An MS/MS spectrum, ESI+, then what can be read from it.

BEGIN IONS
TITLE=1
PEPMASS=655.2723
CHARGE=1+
83.0493 999 C5H7O+
595.2505 293 C31H40NaO10+ (C2H4O2 lost)
655.2706 289 precursor
55.0547 205 C4H7+
265.1575 55
159.0791 44
END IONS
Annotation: Likely formula C33H44O12 ([M+Na]+, ion C33H44NaO12+). Retention 6.5 min.

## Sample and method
Sample origin: Euphorbia amygdaloides ssp semiperfoliata
Preparation in this study: Plant extract and fractions analysed by supercritical fluid chromatography (CO2 with ethanol) on an Agilent 6540 QTOF.
Method: SFC-QTOF MS/MS, Agilent 6540, CO2 with ethanol
Data set: SFC-MS/MS of extract and fractions from Euphorbia amygdaloides ssp semiperfoliata (Euphorbiaceae, plant)
Keywords: Euphorbia, Diterpene, SFC, QTOF, Supercritical fluid chromatography
Repository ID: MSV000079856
